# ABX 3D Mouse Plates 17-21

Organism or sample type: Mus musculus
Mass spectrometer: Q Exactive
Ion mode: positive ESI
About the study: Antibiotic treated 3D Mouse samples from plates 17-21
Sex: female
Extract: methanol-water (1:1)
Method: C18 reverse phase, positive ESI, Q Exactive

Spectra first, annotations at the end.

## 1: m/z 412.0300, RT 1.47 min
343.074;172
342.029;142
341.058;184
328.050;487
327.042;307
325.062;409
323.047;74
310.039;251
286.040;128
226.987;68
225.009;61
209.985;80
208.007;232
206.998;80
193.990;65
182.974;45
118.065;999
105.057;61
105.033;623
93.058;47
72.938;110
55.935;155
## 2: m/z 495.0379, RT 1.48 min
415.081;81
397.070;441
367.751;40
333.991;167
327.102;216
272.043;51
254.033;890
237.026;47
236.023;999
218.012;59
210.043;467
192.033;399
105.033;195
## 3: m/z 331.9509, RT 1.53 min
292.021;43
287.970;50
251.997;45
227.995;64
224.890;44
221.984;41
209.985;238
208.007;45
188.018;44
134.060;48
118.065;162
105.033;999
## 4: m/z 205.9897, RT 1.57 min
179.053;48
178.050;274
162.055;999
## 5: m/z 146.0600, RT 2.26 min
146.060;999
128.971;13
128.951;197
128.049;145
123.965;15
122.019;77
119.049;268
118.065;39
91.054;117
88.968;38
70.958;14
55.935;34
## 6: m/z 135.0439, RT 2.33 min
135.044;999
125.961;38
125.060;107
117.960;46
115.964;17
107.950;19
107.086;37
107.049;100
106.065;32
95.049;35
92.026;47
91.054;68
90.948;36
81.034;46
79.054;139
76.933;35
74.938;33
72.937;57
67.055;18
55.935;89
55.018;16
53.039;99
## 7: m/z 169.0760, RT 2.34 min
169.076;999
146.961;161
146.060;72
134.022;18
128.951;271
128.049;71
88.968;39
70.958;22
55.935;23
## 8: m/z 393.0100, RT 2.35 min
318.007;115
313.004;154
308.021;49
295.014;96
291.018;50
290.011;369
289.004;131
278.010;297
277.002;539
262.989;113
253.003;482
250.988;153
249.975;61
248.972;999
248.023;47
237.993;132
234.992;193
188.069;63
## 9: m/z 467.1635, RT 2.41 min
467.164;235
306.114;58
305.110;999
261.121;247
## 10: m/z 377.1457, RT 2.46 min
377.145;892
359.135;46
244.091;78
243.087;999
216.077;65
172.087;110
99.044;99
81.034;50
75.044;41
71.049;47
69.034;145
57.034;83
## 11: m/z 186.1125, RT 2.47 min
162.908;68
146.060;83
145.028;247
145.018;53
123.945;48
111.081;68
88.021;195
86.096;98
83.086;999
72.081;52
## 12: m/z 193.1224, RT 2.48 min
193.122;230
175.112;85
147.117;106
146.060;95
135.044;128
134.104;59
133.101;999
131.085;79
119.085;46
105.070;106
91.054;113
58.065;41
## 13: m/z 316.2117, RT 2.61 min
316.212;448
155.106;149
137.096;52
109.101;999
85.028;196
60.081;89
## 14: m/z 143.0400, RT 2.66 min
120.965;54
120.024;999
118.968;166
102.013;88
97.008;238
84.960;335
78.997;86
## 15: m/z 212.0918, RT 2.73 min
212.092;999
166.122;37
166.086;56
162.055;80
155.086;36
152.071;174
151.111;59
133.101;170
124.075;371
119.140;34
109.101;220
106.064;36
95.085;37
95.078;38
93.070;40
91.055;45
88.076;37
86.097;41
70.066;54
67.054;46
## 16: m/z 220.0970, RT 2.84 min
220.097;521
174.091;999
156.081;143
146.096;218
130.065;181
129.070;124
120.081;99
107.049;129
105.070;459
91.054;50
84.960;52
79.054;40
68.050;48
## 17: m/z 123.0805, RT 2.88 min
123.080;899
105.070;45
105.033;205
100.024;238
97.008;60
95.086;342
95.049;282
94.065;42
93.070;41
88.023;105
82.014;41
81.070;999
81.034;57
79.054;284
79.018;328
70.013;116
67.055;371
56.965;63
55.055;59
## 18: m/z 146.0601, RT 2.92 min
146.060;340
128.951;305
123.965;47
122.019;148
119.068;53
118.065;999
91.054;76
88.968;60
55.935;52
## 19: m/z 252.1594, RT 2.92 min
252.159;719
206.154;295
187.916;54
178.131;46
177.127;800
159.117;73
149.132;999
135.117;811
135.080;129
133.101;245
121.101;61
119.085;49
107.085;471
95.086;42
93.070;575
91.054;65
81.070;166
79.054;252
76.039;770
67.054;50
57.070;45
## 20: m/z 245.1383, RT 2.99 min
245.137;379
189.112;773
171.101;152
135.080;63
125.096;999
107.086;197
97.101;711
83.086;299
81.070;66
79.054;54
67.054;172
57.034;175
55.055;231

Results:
1 (412.0300): Unassigned.
2 (495.0379): Unknown.
3 (331.9509): No confident match or formula.
4 (205.9897): No annotation.
5 (146.0600): Ion formula C9H8NO+; adduct and structure open.
Assigned peaks: 91.054: C7H7+ (loss of C2HNO); 118.065: C8H8N+ (loss of CO); 119.049: C8H7O+ (loss of HCN); 128.049: C9H6N+ (loss of H2O); 146.060: C9H8NO+ (precursor)
6 (135.0439): Ion formula C8H7O2+; adduct and structure open. Estimated probability 0.99.
Assigned peaks: 53.039: C4H5+ (loss of C4H2O2); 55.018: C3H3O+ (loss of C5H4O); 79.054: C6H7+ (loss of C2O2); 81.034: C5H5O+ (loss of C3H2O); 91.054: C7H7+ (loss of CO2); 92.026: C6H4O+•; 107.049: C7H7O+ (loss of CO); 135.044: C8H7O2+ (precursor)
Possible structures (probability): 0.05 furo[2,3-d]oxepine, C1=Cc2ccoc2C=CO1 as [M+H]+; 0.03 P-Anisic acid, COc1ccc(C(=O)O)cc1 as [M+H-H2O]+; 0.03 Phthalide, O=C1OCc2ccccc21 as [M+H]+; 0.89 none of these
7 (169.0760): Unassigned.
8 (393.0100): No annotation.
9 (467.1635): Unassigned.
10 (377.1457): Level 2: Riboflavin | C17H20N4O6 | [M+H]+ | Cc1cc2nc3c(O)nc(=O)nc-3n(CC(O)C(O)C(O)CO)c2cc1C. Class: Organoheterocyclic compounds > Pteridines and derivatives.
Assigned peaks: 57.034: C3H5O+; 69.034: C4H5O+; 71.049: C4H7O+; 75.044: C3H7O2+; 81.034: C5H5O+; 99.044: C5H7O2+; 172.087: C10H10N3+; 216.077: C11H10N3O2+; 243.087: C12H11N4O2+ (piece *n1c2nc(=O)nc(O)c-2nc2cc(C)c(C)cc21); 359.135: C17H19N4O5+ (loss of H2O); 377.145: C17H21N4O6+ (precursor)
11 (186.1125): Ion formula C9H16NO3+; adduct and structure open. Estimated probability 0.92.
Assigned peaks: 72.081: C4H10N+; 83.086: C6H11+; 86.096: C5H12N+; 111.081: C7H11O+ (loss of C2H5NO2)
12 (193.1224): Ion formula C12H17O2+; adduct and structure open. Estimated probability 1.00.
Assigned peaks: 91.054: C7H7+; 105.070: C8H9+ (loss of C4H8O2); 119.085: C9H11+ (loss of C3H6O2); 131.085: C10H11+ (loss of C2H6O2); 133.101: C10H13+ (loss of C2H4O2); 135.044: C8H7O2+ (loss of C4H10); 147.117: C11H15+ (loss of CH2O2); 175.112: C12H15O+ (loss of H2O); 193.122: C12H17O2+ (precursor)
Possible structures for C12H16O2 [M+H]+ (probability): 0.22 CC(=O)OC1CC2CC1C1CC=CC21; 0.06 C=C(C)C1C=CC2(C)OC(=O)CC2C1; 0.72 none of these
13 (316.2117): Ion formula C16H30NO5+; adduct and structure open. Likely class: Fatty Acyls. Estimated probability 1.00.
Assigned peaks: 60.081: C3H10N+; 85.028: C4H5O2+; 109.101: C8H13+; 137.096: C9H13O+; 155.106: C9H15O2+; 316.212: C16H30NO5+ (precursor)
14 (143.0400): Unknown.
15 (212.0918): Ion formula C10H14NO4+; adduct and structure open.
Assigned peaks: 67.054: C5H7+; 70.066: C4H8N+; 88.076: C4H10NO+; 91.055: C7H7+; 93.070: C7H9+; 95.085: C7H11+; 106.064: C7H8N+; 109.101: C8H13+; 124.075: C7H10NO+ (loss of C3H4O3); 152.071: C8H10NO2+ (loss of C2H4O2); 162.055: C9H8NO2+ (loss of CH6O2); 166.086: C9H12NO2+ (loss of CH2O2); 212.092: C10H14NO4+ (precursor)
16 (220.0970): Ion formula C12H14NO3+; adduct and structure open. Likely class: Carboxylic acids and derivatives. Estimated probability 0.98.
Assigned peaks: 68.050: C4H6N+; 79.054: C6H7+; 91.054: C7H7+; 105.070: C8H9+; 107.049: C7H7O+; 120.081: C8H10N+; 129.070: C10H9+ (loss of C2H5NO3); 130.065: C9H8N+ (loss of C3H6O3); 146.096: C10H12N+ (loss of C2H2O3); 156.081: C11H10N+ (loss of CH2O2 + H2O); 174.091: C11H12NO+ (loss of CH2O2); 220.097: C12H14NO3+ (precursor)
17 (123.0805): Ion C8H11O+, likely [M+H]+ of C8H10O; structure open.
Assigned peaks: 55.055: C4H7+ (loss of C4H4O); 67.055: C5H7+ (loss of C3H4O); 79.018: C5H3O+ (loss of C3H8); 79.054: C6H7+ (loss of C2H4O); 81.034: C5H5O+ (loss of C3H6); 81.070: C6H9+ (loss of C2H2O); 93.070: C7H9+ (loss of CH2O); 95.049: C6H7O+ (loss of C2H4); 95.086: C7H11+ (loss of CO); 105.070: C8H9+ (loss of H2O); 123.080: C8H11O+ (precursor)
Possible structures for C8H10O [M+H]+ (probability): 0.14 4-Ethylphenol, CCc1ccc(O)cc1; 0.07 1-Phenylethanol, CC(O)c1ccccc1; 0.04 2-Ethylphenol, CCc1ccccc1O; 0.03 2-Methylbenzyl alcohol, Cc1ccccc1CO; 0.72 none of these
18 (146.0601): Ion formula C9H8NO+; adduct and structure open. Likely class: Indoles and derivatives.
Assigned peaks: 91.054: C7H7+ (loss of C2HNO); 118.065: C8H8N+ (loss of CO); 146.060: C9H8NO+ (precursor)
19 (252.1594): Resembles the [M+H]+ spectrum of *N=CC(=O)O with * = one 8:1 acyl chain (m/z 198.1125); the precursor differs by +C4H6. Ion C14H22NO3+, neutral C14H21NO3. The formula is firmer than the structure.
Assigned peaks: 67.054: C5H7+; 76.039: C2H6NO2+; 79.054: C6H7+; 81.070: C6H9+; 93.070: C7H9+; 95.086: C7H11+; 107.085: C8H11+; 121.101: C9H13+; 133.101: C10H13+; 135.080: C9H11O+; 135.117: C10H15+; 149.132: C11H17+; 159.117: C12H15+ (loss of C2H7NO3); 177.127: C12H17O+ (loss of C2H5NO2); 206.154: C13H20NO+ (loss of CH2O2); 252.159: C14H22NO3+ (precursor)
20 (245.1383): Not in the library, but it fragments like Diethyl 2-methyl-3-oxosuccinate (CCOC(=O)C(=O)C(C)C(=O)OCC) offset by +42.0470 = +C3H6. That gives C12H20O5 ([M+H]+). The formula is firmer than the structure.
Assigned peaks: 55.055: C4H7+; 57.034: C3H5O+; 67.054: C5H7+; 79.054: C6H7+; 81.070: C6H9+; 83.086: C6H11+; 97.101: C7H13+; 107.086: C8H11+; 125.096: C8H13O+; 135.080: C9H11O+; 171.101: C9H15O3+ (loss of C3H6O2); 189.112: C9H17O4+ (loss of C3H4O); 245.137: C12H21O5+ (precursor)
